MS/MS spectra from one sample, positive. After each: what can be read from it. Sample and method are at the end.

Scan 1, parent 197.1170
91.0541 4 C7H7+ (loss of C4H10O3)
93.0699 13 C7H9+ (loss of C4H8O3)
105.0697 4 C8H9+ (loss of C3H8O3)
107.0855 34 C8H11+ (loss of C3H6O3)
109.0645 4 C7H9O+ (loss of C4H8O2)
113.0597 9 C6H9O2+ (loss of C5H8O)
121.0648 4 C8H9O+ (loss of C3H8O2)
133.1011 31 C10H13+ (loss of CH2O2 + H2O)
134.1044 4
135.1167 54 C10H15+ (loss of CH2O3)
136.1201 7
137.0959 9 C9H13O+ (loss of C2H4O2)
151.1119 6 C10H15O+ (loss of CH2O2)
161.0961 28 C11H13O+ (loss of 2 H2O)
162.0996 4
179.1066 95 C11H15O2+ (loss of H2O)
180.1099 14
197.1170 100 C11H17O3+ (precursor)
C11H16O3, seen as [M+H]+. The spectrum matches Loliolide, CC1(C)CC(O)CC2(C)OC(=O)C=C12 (MSI level 2). RT = 2.5 min

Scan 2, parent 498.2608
70.0654 21 C4H8N+
72.0811 28 C4H10N+
84.0809 6 C5H10N+
86.0965 20 C5H12N+
110.0712 10 C5H8N3+
120.0810 15 C8H10N+
129.1022 6 C6H13N2O+
145.0281 21 C9H5O2+
177.0545 100 C10H9O3+
178.0577 11
181.0497 7 C9H9O4+
234.1124 59 C13H16NO3+
235.1159 6
251.1395 6 C13H19N2O3+
304.2024 6 C17H26N3O2+ (loss of C10H10O4)
305.1841 13
322.2121 53 C17H28N3O3+ (loss of C10H8O3)
323.2162 8
498.2577 25 C27H36N3O6+ (precursor)
C27H36N3O6+; most likely C27H35N3O6 as [M+H]+. No structure assigned. RT = 2.5 min.
Candidates for C27H35N3O6 [M+H]+, with the chance of each: COc1cc(C=CC(=O)NCCCN(CCCCN)C(=O)C=Cc2ccc(O)c(OC)c2)ccc1O, p=0.29; Di-feruloyl-spermidine, COc1cc(C=CC(=O)NCCCCNCCCNC(=O)C=Cc2ccc(O)c(OC)c2)ccc1O, p=0.17; COc1cc(C=CC(=O)NCCCCN(CCCN)C(=O)C=Cc2ccc(O)c(OC)c2)ccc1O, p=0.05; something else, p=0.49

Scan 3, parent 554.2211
70.0655 7
72.0811 6
85.0284 8 C4H5O2+
86.0964 8
118.0863 6
151.0391 20 C8H7O3+
174.0678 8
175.0746 4 C11H11O2+
177.0546 14 C10H9O3+
187.0751 6 C12H11O2+
189.0910 24 C12H13O2+
215.0705 8 C13H11O3+
233.0808 100 C13H13O4+
234.0838 16
251.0912 11 C13H15O5+
Composition C26H36NO12+; not identified further. RT = 2.5 min

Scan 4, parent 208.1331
83.0492 6 C5H7O+ (loss of C7H11NO)
84.9598 30
91.0541 5 C7H7+ (loss of C5H11NO2)
93.0699 6 C7H9+ (loss of C5H9NO2)
102.9701 6
106.0412 7
121.0647 100 C8H9O+ (loss of C4H9NO)
122.0680 9
125.9861 6
133.1009 5 C10H13+ (loss of C2H5NO2)
134.0963 26 C9H12N+ (loss of C3H6O2)
138.0912 23 C8H12NO+ (loss of C4H6O)
143.9968 11
149.0598 17 C9H9O2+ (loss of C3H9N)
149.0963 5 C10H13O+ (loss of C2H5NO)
150.0661 7
151.1118 6 C10H15O+ (loss of C2H3NO)
162.0913 25 C10H12NO+ (loss of C2H6O)
167.1429 7
177.0544 6
192.0416 8
208.1328 11 C12H18NO2+ (precursor)
Composition C12H18NO2+; not identified further. RT = 2.5 min

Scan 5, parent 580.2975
69.0338 26 C4H5O+
70.0654 39
72.0810 31
84.0446 15
84.0808 15
85.0285 31 C4H5O2+
86.0965 50
87.0440 9 C4H7O2+
97.0283 36 C5H5O2+
109.0285 25 C6H5O2+
109.1011 24 C8H13+
120.0805 14
127.0390 29 C6H7O3+
129.1023 19
133.1015 29 C10H13+
145.0497 9 C6H9O4+
173.1321 19 C13H17+
187.0599 21 C8H11O5+
191.1431 31 C13H19O+
205.0705 24 C8H13O6+
209.1536 100 C13H21O2+
227.1642 15 C13H23O3+
Composition C26H46NO13+; not identified further. RT = 2.5 min

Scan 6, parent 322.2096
69.0703 6 C5H9+
72.0810 63 C4H10N+
86.0965 24 C5H12N+
97.0282 6 C5H5O2+
107.0488 6 C7H7O+
120.0808 38 C8H10N+
121.0648 29 C8H9O+
139.0023 8
145.0279 10 C9H5O2+ (loss of C8H23N3O)
147.0443 20 C9H7O2+ (loss of C8H21N3O)
166.0858 7 C9H12NO2+ (loss of C8H16N2O)
177.0544 94 C10H9O3+ (loss of C7H19N3)
178.0577 6
181.0491 9
234.1123 100 C13H16NO3+ (loss of C4H12N2)
235.1159 8
251.1395 16 C13H19N2O3+ (loss of C4H9N)
255.0648 7
258.0741 7
286.0714 5
305.1861 31 C17H25N2O3+ (loss of NH3)
322.2103 50 C17H28N3O3+ (precursor)
C17H28N3O3+; most likely C17H27N3O3 as [M+H]+. No structure assigned. RT = 2.5 min.
Candidates for C17H27N3O3 [M+H]+, with the chance of each: COc1cc(C=CC(=O)NCCCCNCCCN)ccc1O, p=0.19; COc1cc(C=CC(=O)NCCCNCCCCN)ccc1O (in silico), p=0.09; something else, p=0.72

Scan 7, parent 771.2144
119.0490 6 C8H7O+
147.0440 10 C9H7O2+
175.0389 42 C10H7O3+
176.0422 4
207.0651 100 C11H11O4+
208.0686 11
283.0592 6 C16H11O5+
301.0698 18 C16H13O6+
337.0711 5 C19H13O6+
Composition C37H39O18+; not identified further. Likely class: Flavonoids. RT = 2.6 min

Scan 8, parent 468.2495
70.0654 9 C4H8N+
72.0810 21 C4H10N+
86.0965 12 C5H12N+
112.1120 5 C7H14N+
129.1388 6 C7H17N2+
145.0284 17 C9H5O2+
147.0439 64 C9H7O2+
148.0474 5
177.0546 93 C10H9O3+
178.0584 7
204.1019 100 C12H14NO2+
205.1058 13
221.1292 4 C12H17N2O2+
234.1122 20 C13H16NO3+
248.1279 17 C14H18NO3+
275.1738 10 C16H23N2O2+ (loss of C10H11NO3)
292.2013 18 C16H26N3O2+ (loss of C10H8O3)
322.2123 34 C17H28N3O3+ (loss of C9H6O2)
323.2154 6
451.2231 22 C26H31N2O5+ (loss of NH3)
452.2237 8
468.2502 84 C26H34N3O5+ (precursor)
Composition C26H34N3O5+; not identified further. Likely class: Cinnamic acids and derivatives. RT = 2.6 min

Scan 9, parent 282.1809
57.0704 5
110.0712 100 C5H8N3+ (loss of C9H16O3)
121.0283 6
156.0768 85 C6H10N3O2+ (loss of C8H14O)
157.0806 6
236.1757 10 C13H22N3O+ (loss of CH2O2)
282.1807 29 C14H24N3O3+ (precursor)
[M+H]+ of C14H23N3O3; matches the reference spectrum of C(CCC)CCCC(=O)NC(Cc1c[nH]cn1)C(=O)O. The spectrum does not separate it from His-C8:0 (CCCCCCCC(=O)NC(Cc1ncc[nH]1)C(=O)O). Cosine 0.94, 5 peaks. RT = 2.6 min

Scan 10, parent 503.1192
85.0284 11 C4H5O2+
97.0285 4 C5H5O2+
137.0597 58 C8H9O2+
138.0629 5
161.0597 8 C10H9O2+
163.0753 7 C10H11O2+
175.0752 31 C11H11O2+
176.0785 4
187.0757 6 C12H11O2+
199.0752 6 C13H11O2+
251.1061 8 C17H15O2+
255.0649 100 C15H11O4+
256.0685 15
279.1008 9 C18H15O3+
291.1012 8 C19H15O3+
311.1268 13 C19H19O4+ (loss of C5H4O8)
323.1270 9 C20H19O4+ (loss of C4H4O8)
C24H23O12+; most likely C24H22O12 as [M+H]+. No structure assigned. RT = 2.7 min

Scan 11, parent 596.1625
145.0283 27 C9H5O2+
151.0389 12 C8H7O3+
177.0545 100 C10H9O3+
178.0580 11
207.0651 4 C11H11O4+
Composition C26H30NO15+; not identified further. RT = 2.7 min

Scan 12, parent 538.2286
70.0654 10
72.0811 7
85.0286 11 C4H5O2+
86.0964 10
127.0388 6 C6H7O3+
131.0493 11 C9H7O+
137.0596 86 C8H9O2+
138.0629 6
145.0283 6 C9H5O2+
161.0599 12 C10H9O2+
163.0753 28 C10H11O2+
175.0754 100 C11H11O2+
176.0786 10
177.0544 13 C10H9O3+
187.0751 11 C12H11O2+
193.0864 7 C11H13O3+
251.1062 8 C17H15O2+
279.1004 10 C18H15O3+
291.1010 8 C19H15O3+
311.1269 22 C19H19O4+
312.1312 6
323.1275 15
Composition C26H36NO11+; not identified further. Likely class: 2-arylbenzofuran flavonoids. RT = 2.7 min

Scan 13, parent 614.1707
86.0965 4
119.0491 9 C8H7O+
147.0439 13 C9H7O2+
175.0389 48 C10H7O3+
176.0423 5
181.0494 6 C9H9O4+
207.0651 100 C11H11O4+
208.0683 10
Composition C26H32NO16+; not identified further. RT = 2.7 min

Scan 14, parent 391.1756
57.0703 11 C4H9+
71.0857 14 C5H11+
86.0964 6 C5H12N+
130.0652 24 C9H8N+ indolylmethyl (quinolinium)
132.0806 16 C9H10N+ (piece *Cc1c[nH]c2ccccc12)
144.0807 11 C10H10N+
146.0602 5
149.0233 100 C8H5O3+
150.0268 12
159.0917 72 C10H11N2+ tryptophan immonium
160.0949 8
167.0333 10 C6H5N3O3+•
170.0602 24 C11H8NO+
171.0641 5
181.0493 44
188.0704 11 C11H10NO2+ (piece *C(Cc1c[nH]c2ccccc12)C(=O)O)
215.0814 5 C12H11N2O2+ (loss of C10H12N2O)
217.0969 7 C12H13N2O2+ (loss of C10H10N2O)
245.0917 35 C13H13N2O3+ (loss of C9H10N2)
246.0963 5
374.1498 8 C22H20N3O3+ (loss of NH3)
Level 2: H-trp-trp-oh | C22H22N4O3 | [M+H]+ | c12ccccc1[nH]cc2CC(N)C(=O)NC(Cc1c[nH]c2ccccc12)C(=O)O. RT = 2.8 min

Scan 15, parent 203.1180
86.0965 15
132.1017 5
139.9820 4
144.0808 100 C10H10N+ (loss of C2H5NO)
145.0841 11
C12H15N2O+; most likely C12H14N2O as [M+H]+. No structure assigned. RT = 2.8 min.
Candidates for C12H14N2O [M+H]+, with the chance of each: N-Acetyltryptamine, CC(=O)NCCc1c[nH]c2ccccc12, p=0.19; something else, p=0.81

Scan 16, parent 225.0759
58.0654 9
79.0545 7
84.9598 6
91.0542 12 C7H7+ (loss of C4H6O5)
93.0699 19 C7H9+ (loss of C4H4O5)
113.9637 6
119.0491 30 C8H7O+ (loss of C3H6O4)
121.0647 11
122.0965 14
141.9584 5
147.0439 34 C9H7O2+ (loss of C2H6O3)
155.9747 7
161.0962 7
162.0073 12
165.0547 26 C9H9O3+ (loss of C2H4O2)
168.1021 17
175.0390 84 C10H7O3+ (loss of CH6O2)
176.0424 10
180.1018 18
192.0415 18 C10H8O4+•
207.0652 100 C11H11O4+ (loss of H2O)
208.0686 13
Level 3: C11H12O5 | [M+H]+ | Sinapic acid or isomer | COc1cc(C=CC(=O)O)cc(OC)c1O. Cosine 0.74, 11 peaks. RT = 2.8 min

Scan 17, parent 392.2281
57.0704 6 C4H9+
79.0544 9 C6H7+
83.0492 5 C5H7O+
85.0285 19 C4H5O2+
93.0699 10 C7H9+
97.0284 5 C5H5O2+
107.0856 4 C8H11+
125.0596 18 C7H9O2+
127.0388 6 C6H7O3+
133.1011 10 C10H13+
135.1167 100 C10H15+
136.1202 11
139.0753 14 C8H11O2+
145.0496 5 C6H9O4+
149.0234 17
149.1324 9 C11H17+
177.1273 19 C12H17O+
195.1379 75 C12H19O2+ (loss of C6H15NO6)
196.1411 10
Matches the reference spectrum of 2-[2-[(Z)-pent-2-enyl]-3-[3,4,5-trihydroxy-6-(hydroxymethyl)oxan-2-yl]oxycyclopentyl]acetic acid. Formula C18H30O8, ion [M+NH4]+, structure CCC=CCC1C(CC(=O)O)CCC1OC1OC(CO)C(O)C(O)C1O. Isomers are not excluded. RT = 2.8 min

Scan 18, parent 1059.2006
293.0414 100 C15H10NaO5+
294.0450 13
455.0954 9
497.1057 5
541.0949 60
542.0990 15
Composition C48H44NaO26+; not identified further. RT = 2.9 min

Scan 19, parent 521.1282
69.0338 5 C4H5O+
85.0285 15 C4H5O2+
97.0284 5 C5H5O2+
105.0182 5 C3H5O4+
109.0284 9 C6H5O2+
127.0389 16 C6H7O3+
145.0493 5 C6H9O4+
147.0439 8 C9H7O2+
153.0182 63 C7H5O4+
154.0214 5
159.0288 6 C6H7O5+
171.0287 18 C7H7O5+
271.0595 11 C15H11O5+
272.0631 14
273.0753 100 C15H13O5+
274.0786 17
Composition C24H25O13+; not identified further. Likely class: Flavonoids. RT = 3.0 min

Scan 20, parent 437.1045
70.0655 1
81.0337 1 C5H5O+
91.9273 1
105.0335 13 C7H5O+
109.0284 7 C6H5O2+
127.0390 4 C6H7O3+
147.0441 1 C9H7O2+
148.0129 7 C6H5NaO3+•
149.0214 14 C6H6NaO3+
191.0312 14 C8H8NaO4+
204.1022 3
223.0593 1 C11H11O5+
251.0524 21 C10H12NaO6+ (loss of C8H10O5)
252.0552 1
311.0723 5 C12H16NaO8+ (loss of C6H6O3)
317.0633 3 C14H14NaO7+ (loss of C4H8O4)
367.0390 7
377.0844 10 C16H18NaO9+ (loss of C2H4O2)
378.0880 3
385.0500 9
386.0537 3
437.1053 100 C18H22NaO11+ (precursor)
C18H22NaO11+; most likely C18H22O11 as [M+Na]+. No structure assigned. RT = 3.1 min

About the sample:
Organism or sample type: Mus musculus
Instrument: Q Exactive
Preparation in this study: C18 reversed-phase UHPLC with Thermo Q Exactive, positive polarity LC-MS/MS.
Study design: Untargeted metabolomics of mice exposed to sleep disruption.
Strain: C57BL/6N
Method: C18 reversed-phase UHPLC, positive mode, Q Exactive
Treatment: sleep disruption (group not specified)
Dataset: ONR MouseStudy
Repository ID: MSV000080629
